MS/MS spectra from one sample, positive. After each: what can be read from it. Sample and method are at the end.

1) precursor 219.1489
72.0814 ... 4.57 "C4H10N+"
103.0535 ... 69.78 "C8H7+"
104.0563 ... 5.77
105.0426 ... 3.85
131.0494 ... 100.00 "C9H7O+ (C4H12N2 lost)"
132.0538 ... 13.26
202.1203 ... 4.61 "C13H16NO+ (NH3 lost)"
Assignment: Likely formula C13H18N2O ([M+H]+, ion C13H19N2O+). RT 1.8 min.
Ranked candidates for C13H18N2O [M+H]+: Cinnamoyl putrescin, NCCCCNC(=O)C=Cc1ccccc1 (0.16); none of these (0.84)

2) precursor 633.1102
139.0403 ... 7.25
153.0197 ... 12.99
165.0174 ... 21.64 "C8H5O4+"
181.0488 ... 5.09 "C9H9O4+"
183.0281 ... 4.10 "C8H7O5+"
191.0330 ... 3.82
205.0145 ... 4.36
221.0427 ... 5.40 "C11H9O5+"
233.0436 ... 13.18 "C12H9O5+"
235.0223 ... 3.20
249.0404 ... 12.34 "C12H9O6+"
267.0488 ... 20.91 "C12H11O7+"
268.0535 ... 4.58
277.0304 ... 14.03 "C13H9O7+"
295.0449 ... 38.45 "C13H11O8+"
296.0496 ... 7.96
313.0546 ... 100.00 "C13H13O9+"
314.0605 ... 11.24
463.0880 ... 8.12 "C21H19O12+"
Assignment: Likely formula C28H24O17 ([M+H]+, ion C28H25O17+). RT 1.9 min.
Ranked candidates for C28H24O17 [M+H]+: O=C(OC1Cc2c(O)cc3c(c2OC1c1cc(O)c(O)c(O)c1)C1(O)C(=O)OC(C(O)CO)C1(O)O3)c1cc(O)c(O)c(O)c1 (0.37); O=C1OC(C(O)COc2c(O)cc(O)c3c2OC(c2cc(O)c(O)c(O)c2)C(OC(=O)c2cc(O)c(O)c(O)c2)C3)C(O)=C1O (0.03); none of these (0.60)

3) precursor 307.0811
123.0467 ... 4.07
133.0313 ... 5.10
135.0439 ... 5.15 "C8H7O2+"
139.0389 ... 100.00 "C7H7O3+"
140.0393 ... 7.52
159.0466 ... 4.43
163.0379 ... 19.20 "C9H7O3+"
177.0563 ... 11.94
195.0661 ... 11.38 "C10H11O4+"
205.0447 ... 5.72
Assignment: C15H14O7, seen as [M+H]+. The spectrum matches Epigallocatechin, Oc1cc(O)c2c(c1)OC(c1cc(O)c(O)c(O)c1)C(O)C2 (MSI level 2). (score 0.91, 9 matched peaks). RT 2.0 min.

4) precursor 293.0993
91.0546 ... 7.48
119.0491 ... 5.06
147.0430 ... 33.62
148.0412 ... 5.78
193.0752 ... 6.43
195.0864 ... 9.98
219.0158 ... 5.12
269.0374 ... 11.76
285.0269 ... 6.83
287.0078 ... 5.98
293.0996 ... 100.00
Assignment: Unknown. RT 2.1 min.

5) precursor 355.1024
117.0323 ... 5.46 "C8H5O+"
135.0442 ... 15.83 "C8H7O2+"
138.0648 ... 5.85
145.0274 ... 9.71 "C9H5O2+"
149.0077 ... 7.68
163.0385 ... 100.00 "C9H7O3+"
164.0413 ... 5.65
167.0230 ... 3.16
194.0757 ... 3.98
195.0871 ... 26.83
287.0623 ... 3.39
Assignment: [M+H]+ of C16H18O9. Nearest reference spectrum Chlorogenic Acid, O=C(C=Cc1ccc(O)c(O)c1)OC1CC(O)(C(=O)O)CC(O)C1O; the fit is partial, so an isomer is as likely. Could also be Cryptochlorogenic acid (O=C(C=Cc1ccc(O)c(O)c1)OC1C(O)CC(O)(C(=O)O)CC1O). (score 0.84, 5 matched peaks). RT 2.2 min.

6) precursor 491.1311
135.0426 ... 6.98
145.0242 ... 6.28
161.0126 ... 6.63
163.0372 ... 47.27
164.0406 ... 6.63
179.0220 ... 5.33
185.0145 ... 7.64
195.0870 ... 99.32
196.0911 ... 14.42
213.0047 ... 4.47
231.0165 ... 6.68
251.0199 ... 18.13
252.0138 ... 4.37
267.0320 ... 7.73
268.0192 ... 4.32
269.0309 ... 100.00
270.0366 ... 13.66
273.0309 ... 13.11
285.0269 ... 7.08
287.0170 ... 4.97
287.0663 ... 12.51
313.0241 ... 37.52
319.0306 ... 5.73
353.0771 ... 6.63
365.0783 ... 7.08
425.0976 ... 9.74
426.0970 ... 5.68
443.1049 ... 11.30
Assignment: No confident match or formula. RT 2.2 min.

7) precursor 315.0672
109.0269 ... 4.95 "C6H5O2+"
143.0316 ... 4.49 "C6H7O4+"
149.0595 ... 12.96 "C9H9O2+"
153.0177 ... 100.00 "C7H5O4+"
154.0198 ... 11.20
171.0291 ... 6.26 "C7H7O5+"
Assignment: The ion is C13H15O9+. RT 2.3 min.

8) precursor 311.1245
112.0751 ... 33.11 "C6H10NO+"
130.0867 ... 10.42 "C6H12NO2+"
136.0376 ... 12.94 "C7H6NO2+"
143.0359 ... 6.14
146.0596 ... 4.13 "C9H8NO+"
147.0438 ... 8.45 "C9H7O2+"
149.0103 ... 3.82
153.0188 ... 45.24 "C7H5O4+"
158.0808 ... 100.00 "C7H12NO3+"
159.0880 ... 11.43
174.0544 ... 42.68 "C10H8NO2+"
192.0665 ... 24.21
202.0491 ... 75.54 "C11H8NO3+"
203.0542 ... 8.20
220.0603 ... 68.65 "C11H10NO4+ (C3H9NO2 lost)"
221.0625 ... 9.86
248.0525 ... 10.92 "C12H10NO5+ (C2H9NO lost)"
266.0671 ... 4.13 "C12H12NO6+ (C2H7N lost)"
293.1156 ... 6.54
Assignment: Likely formula C14H18N2O6 ([M+H]+, ion C14H19N2O6+). RT 2.4 min.

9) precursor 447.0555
127.0410 ... 7.78
139.0365 ... 5.72 "C7H7O3+"
215.0351 ... 3.54
231.0303 ... 7.05
259.0240 ... 21.79 "C13H7O6+"
275.0159 ... 6.48 "C13H7O7+"
276.0228 ... 4.83
277.0340 ... 100.00 "C13H9O7+"
278.0382 ... 19.49
303.0103 ... 17.92
Assignment: The ion is C20H15O12+. RT 2.6 min.

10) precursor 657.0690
195.0830 ... 18.20
277.0363 ... 10.48
361.0207 ... 7.60
486.9757 ... 5.33
487.0460 ... 100.00
488.0477 ... 33.57
505.0676 ... 13.11 "C24H18NaO11+"
657.0695 ... 17.29 "C27H22NaO18+ (precursor)"
Assignment: Likely formula C27H22O18 ([M+Na]+, ion C27H22NaO18+). RT 2.6 min.
Ranked candidates for C27H22O18 [M+Na]+: Corilagin, O=C(OC1OC2COC(=O)c3cc(O)c(O)c(O)c3-c3c(cc(O)c(O)c3O)C(=O)OC(C2O)C1O)c1cc(O)c(O)c(O)c1 (0.11); O=C(OC(C(=O)CO)C1OC(=O)c2cc(O)c(O)c(O)c2-c2c(cc(O)c(O)c2O)C(=O)OCC1O)c1cc(O)c(O)c(O)c1 (0.08); sanguiin h4, O=C(OC1OC(CO)C(O)C2OC(=O)c3cc(O)c(O)c(O)c3-c3c(cc(O)c(O)c3O)C(=O)OC12)c1cc(O)c(O)c(O)c1 (0.06); Strictinin, O=C(OC1OC2COC(=O)c3cc(O)c(O)c(O)c3-c3c(cc(O)c(O)c3O)C(=O)OC2C(O)C1O)c1cc(O)c(O)c(O)c1 (0.04); Phyllanemblinin B, O=C(OC1OC(CO)C2OC(=O)c3cc(O)c(O)c(O)c3-c3c(cc(O)c(O)c3O)C(=O)OC1C2O)c1cc(O)c(O)c(O)c1 (0.04); none of these (0.67)

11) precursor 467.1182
137.0221 ... 100.00 "C7H5O3+"
138.0254 ... 5.39
139.0373 ... 7.28 "C7H7O3+"
151.0364 ... 10.71
153.0169 ... 22.47 "C7H5O4+"
163.0388 ... 12.12 "C9H7O3+"
165.0159 ... 13.87 "C8H5O4+"
179.0366 ... 16.81
191.0365 ... 8.19
193.0496 ... 21.14 "C10H9O4+"
195.0268 ... 35.91 "C9H7O5+"
196.0323 ... 7.50
205.0491 ... 25.27 "C11H9O4+"
219.0269 ... 35.30 "C11H7O5+"
220.0283 ... 6.02
231.0652 ... 5.39 "C13H11O4+"
235.0616 ... 6.86
249.0349 ... 12.04
261.0381 ... 17.79 "C13H9O6+"
279.0473 ... 11.13 "C13H11O7+"
297.0644 ... 14.49
299.0526 ... 7.84 "C16H11O6+"
329.0607 ... 12.04 "C17H13O7+"
330.0702 ... 7.00
Assignment: Likely formula C21H22O12 ([M+H]+, ion C21H23O12+). RT 2.9 min.

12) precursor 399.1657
97.0277 ... 9.30 "C5H5O2+"
103.0540 ... 23.32 "C8H7+"
131.0482 ... 100.00 "C9H7O+"
132.0488 ... 11.00
145.0454 ... 5.78
148.0528 ... 23.01
161.0603 ... 7.86 "C10H9O2+"
163.0470 ... 5.28
163.0727 ... 18.04 "C10H11O2+"
231.0721 ... 6.35 "C6H15O9+"
Assignment: Likely formula C19H26O9 ([M+H]+, ion C19H27O9+). RT 3.0 min.

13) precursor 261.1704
103.0538 ... 18.92 "C8H7+"
114.1018 ... 7.26 "C5H12N3+"
131.0485 ... 100.00 "C9H7O+"
132.0518 ... 8.03
201.1375 ... 3.05 "C13H17N2+ (CH4N2O lost)"
202.1221 ... 11.36 "C13H16NO+ (CH5N3 lost)"
244.1426 ... 3.70 "C14H18N3O+ (NH3 lost)"
261.1710 ... 4.79 "C14H21N4O+ (precursor)"
Assignment: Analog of Coumaroyl agmatine (NC(N)=NCCCCNC(=O)C=Cc1ccc(O)cc1); mass difference -15.9949, -O. Ion C14H21N4O+, neutral C14H20N4O. Suggests one oxygen fewer (a deoxy form). RT 3.0 min.

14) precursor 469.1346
137.0235 ... 6.10 "C7H5O3+"
139.0388 ... 100.00 "C7H7O3+"
140.0416 ... 6.71
151.0380 ... 9.40 "C8H7O3+"
153.0521 ... 3.11
163.0392 ... 11.03 "C9H7O3+"
169.0483 ... 13.33 "C8H9O4+"
179.0349 ... 3.14
181.0490 ... 10.30 "C9H9O4+"
205.0509 ... 3.96
289.0704 ... 3.32
307.0767 ... 3.02
331.1017 ... 3.02
Assignment: Likely formula C21H24O12 ([M+H]+, ion C21H25O12+). RT 3.0 min.

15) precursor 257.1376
103.0539 ... 24.50 "C8H7+"
105.0694 ... 3.77
114.1007 ... 7.57
131.0484 ... 100.00 "C9H7O+"
133.0653 ... 3.99
137.0586 ... 14.58 "C8H9O2+"
201.1381 ... 3.16
202.1212 ... 7.64
Assignment: Likely formula C13H20O5 ([M+H]+, ion C13H21O5+). RT 3.1 min.
Ranked candidates for C13H20O5 [M+H]+: 2-[4-(3-Hydroxypropyl)-2-methoxyphenoxy]-1,3-propanediol, COc1cc(CCCO)ccc1OC(CO)CO (0.38); COc1cc(CCC(O)CC(O)CO)ccc1O (in silico) (0.07); 6-(3-hydroxy-4-methoxyphenyl)hexane-1,2,4-triol, COc1ccc(CCC(O)CC(O)CO)cc1O (0.03); none of these (0.52)

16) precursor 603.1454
139.0377 ... 27.42 "C7H7O3+"
291.0848 ... 8.54
292.0880 ... 4.05
293.0940 ... 3.20
310.0601 ... 6.85
313.0671 ... 100.00
314.0714 ... 14.38
315.0719 ... 3.15
319.0638 ... 6.18
328.0673 ... 5.41
329.0304 ... 3.16
331.0774 ... 7.24
347.0418 ... 10.91
365.0535 ... 8.27
Assignment: The ion is C30H28NaO12+. RT 3.1 min.

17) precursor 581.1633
123.0430 ... 24.94 "C7H7O2+"
139.0380 ... 84.86 "C7H7O3+"
140.0421 ... 7.18
147.0428 ... 6.95 "C9H7O2+"
165.0537 ... 20.63 "C9H9O3+"
207.0643 ... 10.05 "C11H11O4+"
273.0750 ... 3.72
291.0850 ... 100.00 "C15H15O6+"
292.0884 ... 16.16
Assignment: The ion is C30H29O12+. RT 3.1 min.

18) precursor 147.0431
65.0386 ... 17.15 "C5H5+ (C4H2O2 lost)"
91.0537 ... 100.00 "C7H7+ (C2O2 lost)"
92.0567 ... 9.08
101.0380 ... 5.16 "C8H5+ (CH2O2 lost)"
118.0401 ... 4.75
119.0476 ... 40.45 "C8H7O+ (CO lost)"
120.0514 ... 3.56
129.0425 ... 5.21
147.0420 ... 12.81 "C9H7O2+ (precursor)"
Assignment: The ion is C9H7O2+. RT 3.1 min.

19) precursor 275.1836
103.0527 ... 15.14 "C8H7+"
128.1162 ... 8.28 "C6H14N3+"
131.0473 ... 100.00
132.0506 ... 9.66
201.1373 ... 5.62 "C13H17N2+ (C2H6N2O lost)"
202.1200 ... 20.12
275.1834 ... 4.11 "C15H23N4O+ (precursor)"
Assignment: Likely formula C15H22N4O ([M+H]+, ion C15H23N4O+). RT 3.3 min.
Ranked candidates for C15H22N4O [M+H]+: CNC(=N)NCCCCNC(=O)C=Cc1ccccc1 (in silico) (0.22); none of these (0.78)

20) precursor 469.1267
139.0365 ... 6.01
153.0171 ... 1.96 "C7H5O4+"
163.0384 ... 2.16 "C9H7O3+"
191.0320 ... 7.52
245.0299 ... 2.23 "C9H9O8+"
252.0571 ... 1.99
317.0803 ... 27.44 "C11H18NaO9+"
318.0807 ... 3.90
337.0860 ... 3.87 "C14H18NaO8+"
469.1269 ... 100.00 "C19H26NaO12+ (precursor)"
Assignment: Likely formula C19H26O12 ([M+Na]+, ion C19H26NaO12+). RT 3.4 min.

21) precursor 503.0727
85.0276 ... 2.86 "C4H5O2+"
131.0465 ... 7.50 "C7H8NaO+"
137.0587 ... 25.76 "C8H9O2+"
151.0717 ... 5.19 "C7H12NaO2+"
161.0566 ... 3.64 "C8H10NaO2+"
163.0733 ... 11.04
164.0776 ... 2.50
179.0689 ... 7.18
185.0386 ... 11.14
279.0938 ... 2.66
311.1308 ... 4.06
319.0412 ... 26.95
320.0379 ... 6.07
340.0129 ... 22.50
341.0230 ... 30.03 "C15H10NaO8+"
342.0291 ... 6.14
359.0240 ... 3.60
374.9976 ... 5.03
393.0055 ... 19.70
395.0142 ... 3.34
411.0179 ... 28.93
412.0214 ... 11.04
413.0174 ... 3.44
503.0718 ... 100.00 "C21H20NaO13+ (precursor)"
Assignment: Likely formula C21H20O13 ([M+Na]+, ion C21H20NaO13+). RT 3.6 min.
Ranked candidates for C21H20O13 [M+Na]+: Gossypin, O=c1c(O)c(-c2ccc(O)c(O)c2)oc2c(OC3OC(CO)C(O)C(O)C3O)c(O)cc(O)c12 (0.05); Cannabiscitrin, O=c1c(O)c(-c2cc(O)c(O)c(OC3OC(CO)C(O)C(O)C3O)c2)oc2cc(O)cc(O)c12 (0.03); Quercetagitrin, O=c1c(O)c(-c2ccc(O)c(O)c2)oc2cc(OC3OC(CO)C(O)C(O)C3O)c(O)c(O)c12 (0.03); none of these (0.89)

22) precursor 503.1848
137.0576 ... 100.00 "C8H9O2+"
138.0613 ... 7.82
139.0384 ... 5.95 "C7H7O3+"
161.0569 ... 15.72
163.0693 ... 5.63
175.0729 ... 40.06 "C11H11O2+"
176.0748 ... 4.49
187.0730 ... 10.16 "C12H11O2+"
199.0714 ... 18.82
219.0765 ... 6.76
231.0773 ... 6.50 "C17H11O+"
247.0725 ... 3.97
248.0805 ... 5.37
251.1037 ... 22.34 "C17H15O2+"
252.1082 ... 4.94
259.0711 ... 9.31
260.0782 ... 4.49
263.1015 ... 9.41
276.0735 ... 4.02
279.0969 ... 18.91
280.1037 ... 7.63
291.0981 ... 18.21 "C19H15O3+"
292.1057 ... 13.50
293.1082 ... 3.76
295.1277 ... 4.73
311.1246 ... 28.17 "C19H19O4+"
312.1263 ... 5.05
323.1205 ... 15.95
Assignment: The ion is C26H31O10+. RT 4.1 min.

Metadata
Source given for the study: food fermentation metagenome
Instrument: maXis
Method: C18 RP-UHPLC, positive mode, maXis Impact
Extract: ethanol
Material: plant
Food item: Pear & Pomegranate
Data set: GFOP - Food - Plate6 chocolate tea egg
